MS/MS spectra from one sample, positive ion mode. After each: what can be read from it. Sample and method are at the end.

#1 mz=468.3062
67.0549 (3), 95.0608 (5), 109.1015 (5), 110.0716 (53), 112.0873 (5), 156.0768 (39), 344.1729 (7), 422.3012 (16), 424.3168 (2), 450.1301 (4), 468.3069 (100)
C24H42N3O6+; most likely C24H41N3O6 as [M+H]+. No structure assigned. Retention time: 3.3 min.
Assigned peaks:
m/z 67.0549 C5H7+
m/z 95.0608 C5H7N2+
m/z 109.1015 C8H13+
m/z 110.0716 C5H8N3+
m/z 112.0873 C5H10N3+
m/z 156.0768 C6H10N3O2+
m/z 422.3012 C23H40N3O4+ loss of CH2O2
m/z 424.3168 C23H42N3O4+ loss of CO2
m/z 468.3069 C24H42N3O6+ precursor

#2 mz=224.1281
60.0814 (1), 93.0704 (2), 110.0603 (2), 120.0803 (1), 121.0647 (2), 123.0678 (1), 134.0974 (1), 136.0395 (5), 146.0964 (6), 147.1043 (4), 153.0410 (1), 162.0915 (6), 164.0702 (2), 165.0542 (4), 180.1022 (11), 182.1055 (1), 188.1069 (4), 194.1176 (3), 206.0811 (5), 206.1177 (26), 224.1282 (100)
The ion is C12H18NO3+. Retention time: 3.3 min.
Assigned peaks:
m/z 60.0814 C3H10N+ loss of C9H8O3
m/z 93.0704 C7H9+ loss of C5H9NO3
m/z 110.0603 C6H8NO+ loss of C6H10O2
m/z 120.0803 C8H10N+ loss of C4H8O3
m/z 121.0647 C8H9O+ loss of C4H9NO2
m/z 134.0974 C9H12N+ loss of C3H6O3
m/z 136.0395 C7H6NO2+ loss of C5H12O
m/z 146.0964 C10H12N+ loss of C2H6O3
m/z 147.1043 C10H13N+•
m/z 162.0915 C10H12NO+ loss of C2H6O2
m/z 164.0702 C9H10NO2+ loss of C3H8O
m/z 165.0542 C9H9O3+ loss of C3H9N
m/z 180.1022 C10H14NO2+ loss of C2H4O
m/z 188.1069 C12H14NO+ loss of 2 H2O
m/z 194.1176 C11H16NO2+ loss of CH2O
m/z 206.1177 C12H16NO2+ loss of H2O
m/z 224.1282 C12H18NO3+ precursor

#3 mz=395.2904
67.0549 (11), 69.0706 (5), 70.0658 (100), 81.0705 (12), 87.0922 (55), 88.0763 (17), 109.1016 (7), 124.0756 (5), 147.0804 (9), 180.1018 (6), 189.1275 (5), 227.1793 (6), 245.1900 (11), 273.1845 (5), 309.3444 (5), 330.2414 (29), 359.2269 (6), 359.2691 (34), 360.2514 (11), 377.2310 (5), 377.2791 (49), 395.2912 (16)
C22H39N2O4+; most likely C22H38N2O4 as [M+H]+. No structure assigned. Retention time: 3.8 min.
Assigned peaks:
m/z 67.0549 C5H7+
m/z 69.0706 C5H9+
m/z 70.0658 C4H8N+
m/z 81.0705 C6H9+
m/z 87.0922 C4H11N2+
m/z 88.0763 C4H10NO+
m/z 109.1016 C8H13+
m/z 124.0756 C7H10NO+
m/z 147.0804 C10H11O+
m/z 180.1018 C10H14NO2+
m/z 189.1275 C13H17O+
m/z 245.1900 C17H25O+ loss of C5H14N2O3
m/z 359.2691 C22H35N2O2+ loss of 2 H2O
m/z 377.2791 C22H37N2O3+ loss of H2O
m/z 395.2912 C22H39N2O4+ precursor

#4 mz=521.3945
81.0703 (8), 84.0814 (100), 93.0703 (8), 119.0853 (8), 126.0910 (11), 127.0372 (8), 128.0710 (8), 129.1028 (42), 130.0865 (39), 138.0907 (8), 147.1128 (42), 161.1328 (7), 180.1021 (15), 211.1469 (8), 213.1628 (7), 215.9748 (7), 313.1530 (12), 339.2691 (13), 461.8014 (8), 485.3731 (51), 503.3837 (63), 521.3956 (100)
C30H53N2O5+; most likely C30H52N2O5 as [M+H]+. No structure assigned. Retention time: 3.9 min.
Assigned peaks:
m/z 81.0703 C6H9+
m/z 84.0814 C5H10N+
m/z 93.0703 C7H9+
m/z 119.0853 C9H11+
m/z 126.0910 C7H12NO+
m/z 128.0710 C6H10NO2+
m/z 129.1028 C6H13N2O+
m/z 130.0865 C6H12NO2+
m/z 138.0907 C8H12NO+
m/z 147.1128 C6H15N2O2+
m/z 161.1328 C12H17+
m/z 180.1021 C10H14NO2+
m/z 485.3731 C30H49N2O3+ loss of 2 H2O
m/z 503.3837 C30H51N2O4+ loss of H2O
m/z 521.3956 C30H53N2O5+ precursor

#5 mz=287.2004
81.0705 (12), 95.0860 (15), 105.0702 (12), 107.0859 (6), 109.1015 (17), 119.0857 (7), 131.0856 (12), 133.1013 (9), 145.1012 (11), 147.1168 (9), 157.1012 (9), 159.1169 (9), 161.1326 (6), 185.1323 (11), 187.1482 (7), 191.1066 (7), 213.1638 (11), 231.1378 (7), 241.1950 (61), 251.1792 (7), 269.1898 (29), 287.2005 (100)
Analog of Alloalantolactone (C=C1C(=O)OC2CC3(C)CCCC(C)=C3CC12); mass difference +54.0470, +C4H6. That gives C19H26O2 ([M+H]+). The link is tentative. Retention time: 3.2 min.
Assigned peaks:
m/z 81.0705 C6H9+
m/z 95.0860 C7H11+ loss of C12H16O2
m/z 105.0702 C8H9+ loss of C11H18O2
m/z 107.0859 C8H11+ loss of C11H16O2
m/z 109.1015 C8H13+ loss of C11H14O2
m/z 119.0857 C9H11+ loss of C10H16O2
m/z 131.0856 C10H11+ loss of C9H16O2
m/z 133.1013 C10H13+ loss of C9H14O2
m/z 145.1012 C11H13+ loss of C8H14O2
m/z 147.1168 C11H15+ loss of C8H12O2
m/z 157.1012 C12H13+ loss of C7H14O2
m/z 159.1169 C12H15+ loss of C7H12O2
m/z 161.1326 C12H17+ loss of C7H10O2
m/z 185.1323 C14H17+ loss of C5H10O2
m/z 187.1482 C14H19+ loss of C5H8O2
m/z 191.1066 C12H15O2+ loss of C7H12
m/z 213.1638 C16H21+ loss of C3H6O2
m/z 231.1378 C15H19O2+ loss of C4H8
m/z 241.1950 C18H25+ loss of CH2O2
m/z 251.1792 C19H23+ loss of 2 H2O
m/z 269.1898 C19H25O+ loss of H2O
m/z 287.2005 C19H27O2+ precursor

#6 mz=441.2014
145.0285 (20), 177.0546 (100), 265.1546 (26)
Level 3: C24H28N2O6 | [M+H]+ | Diferuloyl putrescine or isomer | COc1cc(C=CC(=O)NCCCCNC(=O)C=Cc2ccc(O)c(OC)c2)ccc1O. Retention time: 3.4 min.
Assigned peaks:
m/z 145.0285 C9H5O2+
m/z 177.0546 C10H9O3+
m/z 265.1546 C14H21N2O3+ loss of C10H8O3

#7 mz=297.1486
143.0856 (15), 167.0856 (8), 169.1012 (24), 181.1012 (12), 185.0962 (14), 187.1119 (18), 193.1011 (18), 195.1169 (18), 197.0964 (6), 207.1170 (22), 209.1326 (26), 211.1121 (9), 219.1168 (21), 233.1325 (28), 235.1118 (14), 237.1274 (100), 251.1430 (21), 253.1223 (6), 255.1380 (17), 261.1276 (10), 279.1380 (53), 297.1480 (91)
The ion is C19H21O3+. Retention time: 3.1 min.
Assigned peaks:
m/z 143.0856 C11H11+ loss of C8H10O3
m/z 167.0856 C13H11+ loss of C6H10O3
m/z 169.1012 C13H13+ loss of C6H8O3
m/z 181.1012 C14H13+ loss of C5H8O3
m/z 185.0962 C13H13O+ loss of C6H8O2
m/z 187.1119 C13H15O+ loss of C6H6O2
m/z 193.1011 C15H13+ loss of C4H8O3
m/z 195.1169 C15H15+ loss of C4H6O3
m/z 197.0964 C14H13O+ loss of C5H8O2
m/z 207.1170 C16H15+ loss of C3H6O3
m/z 209.1326 C16H17+ loss of C3H4O3
m/z 211.1121 C15H15O+ loss of C4H6O2
m/z 219.1168 C17H15+ loss of C2H6O3
m/z 233.1325 C18H17+ loss of CH2O2 + H2O
m/z 235.1118 C17H15O+ loss of C2H6O2
m/z 237.1274 C17H17O+ loss of C2H4O2
m/z 251.1430 C18H19O+ loss of CH2O2
m/z 253.1223 C17H17O2+ loss of C2H4O
m/z 255.1380 C17H19O2+ loss of C2H2O
m/z 261.1276 C19H17O+ loss of 2 H2O
m/z 279.1380 C19H19O2+ loss of H2O
m/z 297.1480 C19H21O3+ precursor

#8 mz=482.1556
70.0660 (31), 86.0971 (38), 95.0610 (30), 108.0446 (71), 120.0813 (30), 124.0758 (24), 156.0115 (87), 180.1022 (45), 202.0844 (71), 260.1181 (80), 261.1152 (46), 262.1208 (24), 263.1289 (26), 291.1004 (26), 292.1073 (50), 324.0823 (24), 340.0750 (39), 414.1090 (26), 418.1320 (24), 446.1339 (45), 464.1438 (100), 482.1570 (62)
Level 4: C23H18F3N7O2 | [M+H]+. Retention time: 3.5 min.
Assigned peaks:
m/z 70.0660 C4H8N+
m/z 86.0971 C5H12N+
m/z 108.0446 C6H6NO+
m/z 124.0758 C7H10NO+
m/z 180.1022 C10H14NO2+
m/z 260.1181 C17H14N3+
m/z 263.1289 C16H15N4+
m/z 340.0750 C15H8F2N7O+ loss of C8H11FO
m/z 446.1339 C23H15F3N7+ loss of 2 H2O
m/z 464.1438 C23H17F3N7O+ loss of H2O
m/z 482.1570 C23H19F3N7O2+ precursor

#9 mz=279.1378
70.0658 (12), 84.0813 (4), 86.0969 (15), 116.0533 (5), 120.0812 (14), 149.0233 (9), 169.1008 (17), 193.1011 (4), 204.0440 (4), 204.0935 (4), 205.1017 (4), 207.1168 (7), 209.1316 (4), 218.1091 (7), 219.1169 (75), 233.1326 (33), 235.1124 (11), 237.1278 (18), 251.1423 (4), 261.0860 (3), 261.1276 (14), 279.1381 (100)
Formula only (level 4): ion C19H19O2+; adduct uncertain. May be an in-source fragment of scan 7. Retention time: 3.1 min.
Assigned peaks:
m/z 169.1008 C13H13+ loss of C6H6O2
m/z 193.1011 C15H13+ loss of C4H6O2
m/z 205.1017 C16H13+ loss of C3H6O2
m/z 207.1168 C16H15+ loss of C3H4O2
m/z 219.1169 C17H15+ loss of C2H4O2
m/z 233.1326 C18H17+ loss of CH2O2
m/z 235.1124 C17H15O+ loss of C2H4O
m/z 237.1278 C17H17O+ loss of C2H2O
m/z 261.1276 C19H17O+ loss of H2O
m/z 279.1381 C19H19O2+ precursor

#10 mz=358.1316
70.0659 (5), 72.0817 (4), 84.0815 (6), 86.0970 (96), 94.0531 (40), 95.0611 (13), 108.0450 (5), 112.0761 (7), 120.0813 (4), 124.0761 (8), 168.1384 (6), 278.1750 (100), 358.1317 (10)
C16H24NO6S+; most likely C16H23NO6S as [M+H]+. No structure assigned. Retention time: 3.4 min.
Possible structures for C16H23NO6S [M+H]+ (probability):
Desmethyltetrahydropiperine sulfate, O=C(CCCCc1ccc(O)c(OS(=O)(=O)O)c1)N1CCCCC1, p=50%
O=C(CCCCc1ccc(OS(=O)(=O)O)c(O)c1)N1CCCCC1 (in silico), p=3%
something else, p=47%
Assigned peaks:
m/z 70.0659 C4H8N+
m/z 72.0817 C4H10N+
m/z 84.0815 C5H10N+
m/z 86.0970 C5H12N+
m/z 108.0450 C6H6NO+
m/z 112.0761 C6H10NO+
m/z 120.0813 C8H10N+
m/z 124.0761 C7H10NO+
m/z 168.1384 C10H18NO+ loss of C6H6O5S
m/z 278.1750 C16H24NO3+ loss of SO3
m/z 358.1317 C16H24NO6S+ precursor

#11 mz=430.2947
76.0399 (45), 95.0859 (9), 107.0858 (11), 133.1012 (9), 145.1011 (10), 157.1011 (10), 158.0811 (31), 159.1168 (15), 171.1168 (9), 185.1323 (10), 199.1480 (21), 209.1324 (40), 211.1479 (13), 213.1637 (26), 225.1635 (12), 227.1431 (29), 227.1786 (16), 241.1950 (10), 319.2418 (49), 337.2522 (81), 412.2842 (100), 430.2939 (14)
The ion is C26H40NO4+. Retention time: 3.9 min.
Assigned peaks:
m/z 76.0399 C2H6NO2+
m/z 95.0859 C7H11+
m/z 107.0858 C8H11+
m/z 133.1012 C10H13+
m/z 145.1011 C11H13+
m/z 157.1011 C12H13+
m/z 158.0811 C7H12NO3+
m/z 159.1168 C12H15+
m/z 171.1168 C13H15+
m/z 185.1323 C14H17+
m/z 199.1480 C15H19+
m/z 209.1324 C16H17+
m/z 211.1479 C16H19+
m/z 213.1637 C16H21+
m/z 225.1635 C17H21+
m/z 227.1431 C16H19O+
m/z 241.1950 C18H25+ loss of C8H15NO4
m/z 319.2418 C24H31+ loss of C2H9NO4
m/z 337.2522 C24H33O+ loss of C2H7NO3
m/z 412.2842 C26H38NO3+ loss of H2O
m/z 430.2939 C26H40NO4+ precursor

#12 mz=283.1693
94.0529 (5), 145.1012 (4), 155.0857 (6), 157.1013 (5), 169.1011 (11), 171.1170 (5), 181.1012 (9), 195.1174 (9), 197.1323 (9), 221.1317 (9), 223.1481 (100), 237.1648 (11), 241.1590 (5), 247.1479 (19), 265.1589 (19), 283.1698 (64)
The ion is C19H23O2+. Retention time: 3.4 min.
Assigned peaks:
m/z 145.1012 C11H13+ loss of C8H10O2
m/z 155.0857 C12H11+ loss of C7H12O2
m/z 157.1013 C12H13+ loss of C7H10O2
m/z 169.1011 C13H13+ loss of C6H10O2
m/z 171.1170 C13H15+ loss of C6H8O2
m/z 181.1012 C14H13+ loss of C5H10O2
m/z 195.1174 C15H15+ loss of C4H8O2
m/z 197.1323 C15H17+ loss of C4H6O2
m/z 223.1481 C17H19+ loss of C2H4O2
m/z 237.1648 C18H21+ loss of CH2O2
m/z 241.1590 C17H21O+ loss of C2H2O
m/z 247.1479 C19H19+ loss of 2 H2O
m/z 265.1589 C19H21O+ loss of H2O
m/z 283.1698 C19H23O2+ precursor

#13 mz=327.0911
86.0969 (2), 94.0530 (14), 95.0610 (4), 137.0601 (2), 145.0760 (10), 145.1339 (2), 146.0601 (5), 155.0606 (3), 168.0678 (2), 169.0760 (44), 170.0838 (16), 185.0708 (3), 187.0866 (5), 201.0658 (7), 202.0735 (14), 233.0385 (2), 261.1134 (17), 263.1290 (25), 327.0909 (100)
C16H15N4O2S+; most likely C16H14N4O2S as [M+H]+. No structure assigned. Retention time: 3.1 min.
Assigned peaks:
m/z 94.0530 C5H6N2+•
m/z 95.0610 C5H7N2+
m/z 137.0601 C8H9O2+ loss of C8H6N4S
m/z 145.0760 C9H9N2+ loss of C7H6N2O2S
m/z 146.0601 C9H8NO+ loss of C7H7N3OS
m/z 170.0838 C11H10N2+•
m/z 185.0708 C11H9N2O+ loss of C5H6N2OS
m/z 187.0866 C11H11N2O+ loss of C5H4N2OS
m/z 201.0658 C11H9N2O2+ loss of C5H6N2S
m/z 202.0735 C11H10N2O2+•
m/z 233.0385 C11H9N2O2S+ loss of C5H6N2
m/z 261.1134 C16H13N4+ loss of H2O2S
m/z 263.1290 C16H15N4+ loss of O2S
m/z 327.0909 C16H15N4O2S+ precursor

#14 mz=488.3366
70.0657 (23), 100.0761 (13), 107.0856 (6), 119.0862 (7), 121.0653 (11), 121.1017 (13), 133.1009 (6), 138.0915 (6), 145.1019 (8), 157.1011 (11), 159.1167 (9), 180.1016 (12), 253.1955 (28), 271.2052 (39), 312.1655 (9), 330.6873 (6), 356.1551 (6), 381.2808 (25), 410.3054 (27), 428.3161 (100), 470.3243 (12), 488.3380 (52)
The ion is C29H46NO5+. Retention time: 3.7 min.
Assigned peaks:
m/z 70.0657 C4H8N+
m/z 100.0761 C5H10NO+
m/z 107.0856 C8H11+
m/z 119.0862 C9H11+
m/z 121.0653 C8H9O+
m/z 121.1017 C9H13+
m/z 133.1009 C10H13+
m/z 138.0915 C8H12NO+
m/z 145.1019 C11H13+
m/z 157.1011 C12H13+
m/z 159.1167 C12H15+
m/z 180.1016 C10H14NO2+
m/z 253.1955 C19H25+
m/z 271.2052 C19H27O+
m/z 381.2808 C26H37O2+ loss of C3H9NO3
m/z 410.3054 C27H40NO2+ loss of C2H6O3
m/z 428.3161 C27H42NO3+ loss of C2H4O2
m/z 488.3380 C29H46NO5+ precursor

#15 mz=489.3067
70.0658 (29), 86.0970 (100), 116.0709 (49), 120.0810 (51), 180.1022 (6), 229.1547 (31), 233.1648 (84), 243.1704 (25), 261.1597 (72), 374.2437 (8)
C26H41N4O5+; most likely C26H40N4O5 as [M+H]+. No structure assigned. Class: Polypeptides. Retention time: 3.4 min.
Possible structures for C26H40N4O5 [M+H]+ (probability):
CCC(C)C(N)C(=O)NC(Cc1ccccc1)C(=O)NC(C(=O)N1CCCC1C(=O)O)C(C)CC (in silico), p=9%
CCC(C)C(N)C(=O)NC(Cc1ccccc1)C(=O)NC(CC(C)C)C(=O)N1CCCC1C(=O)O (in silico), p=3%
CCC(C)C(NC(=O)C(Cc1ccccc1)NC(=O)C(N)CC(C)C)C(=O)N1CCCC1C(=O)O (in silico), p=3%
something else, p=85%
Assigned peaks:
m/z 70.0658 C4H8N+
m/z 86.0970 C5H12N+
m/z 116.0709 C5H10NO2+
m/z 120.0810 C8H10N+
m/z 180.1022 C10H14NO2+
m/z 229.1547 C11H21N2O3+
m/z 233.1648 C14H21N2O+
m/z 243.1704 C12H23N2O3+
m/z 261.1597 C15H21N2O2+
m/z 374.2437 C21H32N3O3+ loss of C5H9NO2

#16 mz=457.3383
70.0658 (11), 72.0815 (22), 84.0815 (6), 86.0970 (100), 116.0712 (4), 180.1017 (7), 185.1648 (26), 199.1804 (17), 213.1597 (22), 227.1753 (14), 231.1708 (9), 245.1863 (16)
C23H45N4O5+; most likely C23H44N4O5 as [M+H]+. No structure assigned. Retention time: 3.1 min.
Assigned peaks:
m/z 70.0658 C4H8N+
m/z 72.0815 C4H10N+
m/z 84.0815 C5H10N+
m/z 86.0970 C5H12N+
m/z 116.0712 C5H10NO2+
m/z 180.1017 C10H14NO2+
m/z 185.1648 C10H21N2O+
m/z 199.1804 C11H23N2O+
m/z 213.1597 C11H21N2O2+
m/z 227.1753 C12H23N2O2+
m/z 231.1708 C11H23N2O3+
m/z 245.1863 C12H25N2O3+

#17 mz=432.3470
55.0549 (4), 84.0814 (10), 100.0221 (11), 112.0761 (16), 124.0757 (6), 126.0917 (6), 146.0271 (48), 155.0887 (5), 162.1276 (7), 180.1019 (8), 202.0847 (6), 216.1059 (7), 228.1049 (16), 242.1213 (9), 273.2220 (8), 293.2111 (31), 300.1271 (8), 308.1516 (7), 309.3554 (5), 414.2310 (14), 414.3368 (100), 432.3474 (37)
C27H46NO3+; most likely C27H45NO3 as [M+H]+. No structure assigned. Retention time: 3.7 min.
Possible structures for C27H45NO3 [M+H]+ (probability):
CC1CNC2C(C)C3C(CC4C5CCC6CC(O)CCC6(C)C5CCC43C)OC2(O)C1, p=6%
Peimine, CC1CCC2N(C1)CC1C3CC4C(CC(O)C5CC(O)CCC54C)C3CCC1C2(C)O, p=6%
something else, p=88%
Assigned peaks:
m/z 55.0549 C4H7+
m/z 84.0814 C5H10N+
m/z 112.0761 C6H10NO+
m/z 124.0757 C7H10NO+
m/z 126.0917 C7H12NO+
m/z 162.1276 C11H16N+
m/z 180.1019 C10H14NO2+
m/z 273.2220 C19H29O+ loss of C8H17NO2
m/z 293.2111 C18H29O3+ loss of C9H17N
m/z 414.3368 C27H44NO2+ loss of H2O
m/z 432.3474 C27H46NO3+ precursor

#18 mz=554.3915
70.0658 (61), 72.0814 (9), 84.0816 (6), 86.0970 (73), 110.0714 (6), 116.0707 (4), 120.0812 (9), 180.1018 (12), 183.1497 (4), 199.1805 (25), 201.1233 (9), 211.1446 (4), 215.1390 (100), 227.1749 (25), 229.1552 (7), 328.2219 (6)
C28H52N5O6+; most likely C28H51N5O6 as [M+H]+. No structure assigned. Retention time: 3.3 min.
Assigned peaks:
m/z 70.0658 C4H8N+
m/z 72.0814 C4H10N+
m/z 84.0816 C5H10N+
m/z 86.0970 C5H12N+
m/z 110.0714 C5H8N3+
m/z 116.0707 C5H10NO2+
m/z 120.0812 C8H10N+
m/z 180.1018 C10H14NO2+
m/z 183.1497 C10H19N2O+
m/z 199.1805 C11H23N2O+
m/z 201.1233 C9H17N2O3+
m/z 211.1446 C11H19N2O2+
m/z 215.1390 C10H19N2O3+
m/z 227.1749 C12H23N2O2+
m/z 229.1552 C11H21N2O3+

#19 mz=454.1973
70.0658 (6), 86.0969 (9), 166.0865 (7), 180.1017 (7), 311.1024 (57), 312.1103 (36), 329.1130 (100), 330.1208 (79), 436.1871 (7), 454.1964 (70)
Tentative composition C24H28N3O6+. Another ion of the same compound would help confirm this. Retention time: 3.1 min.
Assigned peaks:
m/z 70.0658 C4H8N+
m/z 86.0969 C5H12N+
m/z 166.0865 C9H12NO2+
m/z 180.1017 C10H14NO2+
m/z 311.1024 C17H15N2O4+ loss of C7H13NO2
m/z 312.1103 C17H16N2O4+•
m/z 329.1130 C17H17N2O5+ loss of C7H11NO
m/z 330.1208 C17H18N2O5+•
m/z 436.1871 C24H26N3O5+ loss of H2O
m/z 454.1964 C24H28N3O6+ precursor

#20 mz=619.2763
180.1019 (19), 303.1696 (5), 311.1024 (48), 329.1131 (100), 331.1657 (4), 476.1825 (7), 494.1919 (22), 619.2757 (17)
C33H39N4O8+; most likely C33H38N4O8 as [M+H]+. No structure assigned. Class: Tetrapyrroles and derivatives. Retention time: 3.5 min.
Assigned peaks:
m/z 180.1019 C10H14NO2+
m/z 311.1024 C17H15N2O4+
m/z 329.1131 C17H17N2O5+
m/z 331.1657 C18H23N2O4+
m/z 476.1825 C26H26N3O6+ loss of C7H13NO2
m/z 494.1919 C26H28N3O7+ loss of C7H11NO
m/z 619.2757 C33H39N4O8+ precursor

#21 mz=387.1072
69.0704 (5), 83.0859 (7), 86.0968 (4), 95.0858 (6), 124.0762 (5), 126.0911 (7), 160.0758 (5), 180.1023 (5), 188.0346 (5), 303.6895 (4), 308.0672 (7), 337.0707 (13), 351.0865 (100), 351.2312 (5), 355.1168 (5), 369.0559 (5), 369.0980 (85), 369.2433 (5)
C20H19O8+; most likely C20H18O8 as [M+H]+. No structure assigned. Retention time: 3.7 min.
Possible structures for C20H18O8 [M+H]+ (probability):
Diferulic acid, COc1cc(C=CC(=O)O)cc(-c2cc(C=CC(=O)O)cc(OC)c2O)c1O, p=21%
versicolorone, CC(=O)CCC(CO)c1c(O)cc2c(c1O)C(=O)c1c(O)cc(O)cc1C2=O, p=3%
CC(=O)CCCC(O)c1c(O)cc2c(c1O)C(=O)c1c(O)cc(O)cc1C2=O, p=3%
something else, p=73%
Assigned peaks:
m/z 69.0704 C5H9+
m/z 83.0859 C6H11+
m/z 95.0858 C7H11+
m/z 337.0707 C19H13O6+ loss of CH6O2
m/z 351.0865 C20H15O6+ loss of 2 H2O
m/z 369.0980 C20H17O7+ loss of H2O

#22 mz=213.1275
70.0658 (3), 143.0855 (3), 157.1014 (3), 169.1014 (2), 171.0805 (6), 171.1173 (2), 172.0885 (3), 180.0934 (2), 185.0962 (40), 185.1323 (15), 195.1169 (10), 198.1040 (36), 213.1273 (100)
The ion is C15H17O+. Retention time: 3.2 min.
Assigned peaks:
m/z 143.0855 C11H11+ loss of C4H6O
m/z 157.1014 C12H13+ loss of C3H4O
m/z 169.1014 C13H13+ loss of C2H4O
m/z 171.0805 C12H11O+ loss of C3H6
m/z 171.1173 C13H15+ loss of C2H2O
m/z 185.0962 C13H13O+ loss of C2H4
m/z 185.1323 C14H17+ loss of CO
m/z 195.1169 C15H15+ loss of H2O
m/z 198.1040 C14H14O+•
m/z 213.1273 C15H17O+ precursor

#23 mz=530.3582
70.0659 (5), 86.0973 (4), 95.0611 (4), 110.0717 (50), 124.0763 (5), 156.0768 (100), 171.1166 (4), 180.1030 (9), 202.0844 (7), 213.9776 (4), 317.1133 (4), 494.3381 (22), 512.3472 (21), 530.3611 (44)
Level 2: His-CDCA | C30H47N3O5 | [M+H]+ | CC(CCC(=O)NC(Cc1c[nH]cn1)C(=O)O)C1CCC2C3C(O)CC4CC(O)CCC4(C)C3CCC12C Could also be His-HDCA (CC(CCC(=O)NC(Cc1c[nH]cn1)C(=O)O)C1CCC2C3CC(O)C4CC(O)CCC4(C)C3CCC12C). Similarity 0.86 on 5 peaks. Retention time: 3.8 min.
Assigned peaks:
m/z 95.0611 C5H7N2+
m/z 110.0717 C5H8N3+
m/z 156.0768 C6H10N3O2+
m/z 494.3381 C30H44N3O3+ loss of 2 H2O
m/z 512.3472 C30H46N3O4+ loss of H2O
m/z 530.3611 C30H48N3O5+ precursor

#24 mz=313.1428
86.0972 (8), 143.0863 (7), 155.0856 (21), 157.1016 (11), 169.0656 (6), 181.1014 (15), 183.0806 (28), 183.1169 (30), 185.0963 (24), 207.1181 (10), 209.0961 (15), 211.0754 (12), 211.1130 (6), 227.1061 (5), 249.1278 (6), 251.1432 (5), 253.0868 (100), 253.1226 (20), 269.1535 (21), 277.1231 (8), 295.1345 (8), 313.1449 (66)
The ion is C19H21O4+. Retention time: 3.5 min.
Assigned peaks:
m/z 143.0863 C11H11+ loss of C8H10O4
m/z 155.0856 C12H11+ loss of C7H10O4
m/z 157.1016 C12H13+ loss of C7H8O4
m/z 169.0656 C12H9O+ loss of C7H12O3
m/z 181.1014 C14H13+ loss of C5H8O4
m/z 183.0806 C13H11O+ loss of C6H10O3
m/z 183.1169 C14H15+ loss of C5H6O4
m/z 185.0963 C13H13O+ loss of C6H8O3
m/z 207.1181 C16H15+ loss of C3H6O4
m/z 209.0961 C15H13O+ loss of C4H8O3
m/z 211.0754 C14H11O2+ loss of C5H10O2
m/z 211.1130 C15H15O+ loss of C4H6O3
m/z 227.1061 C15H15O2+ loss of C4H6O2
m/z 249.1278 C18H17O+ loss of CH2O2 + H2O
m/z 251.1432 C18H19O+ loss of CH2O3
m/z 253.0868 C16H13O3+ loss of C3H8O
m/z 253.1226 C17H17O2+ loss of C2H4O2
m/z 269.1535 C18H21O2+ loss of CO2
m/z 277.1231 C19H17O2+ loss of 2 H2O
m/z 313.1449 C19H21O4+ precursor

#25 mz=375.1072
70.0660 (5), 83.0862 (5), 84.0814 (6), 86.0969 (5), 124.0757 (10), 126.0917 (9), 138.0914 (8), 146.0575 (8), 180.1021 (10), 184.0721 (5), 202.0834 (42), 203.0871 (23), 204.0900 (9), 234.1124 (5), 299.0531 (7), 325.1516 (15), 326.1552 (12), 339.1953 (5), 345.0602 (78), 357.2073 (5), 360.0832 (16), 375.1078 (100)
C19H19O8+; most likely C19H18O8 as [M+H]+. No structure assigned. Class: Flavonoids. Retention time: 3.6 min.
Possible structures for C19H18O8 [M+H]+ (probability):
Ternatin, COc1cc(-c2oc3c(OC)c(OC)cc(O)c3c(=O)c2OC)ccc1O, p=15%
Calycopterin, COc1c(OC)c(O)c2c(=O)c(OC)c(-c3ccc(O)cc3)oc2c1OC, p=10%
8-Methoxycirsilineol, COc1cc(-c2cc(=O)c3c(O)c(OC)c(OC)c(OC)c3o2)ccc1O, p=5%
COc1c(OC)c(O)c2c(=O)c(OC)c(-c3cccc(O)c3)oc2c1OC, p=4%
Hymenoxin, COc1ccc(-c2cc(=O)c3c(O)c(OC)c(O)c(OC)c3o2)cc1OC, p=4%
something else, p=62%
Assigned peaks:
m/z 83.0862 C6H11+
m/z 345.0602 C17H13O8+ loss of C2H6
m/z 360.0832 C18H16O8+•
m/z 375.1078 C19H19O8+ precursor

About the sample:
Species: Homo sapiens
MS platform: Q Exactive
Material: feces
Clinical group: rheumatoid arthritis
Time: visit T1
Method: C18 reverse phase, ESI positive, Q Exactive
Treatment: anti-inflammatory diet
Extract: methanol-water (1:1)
Data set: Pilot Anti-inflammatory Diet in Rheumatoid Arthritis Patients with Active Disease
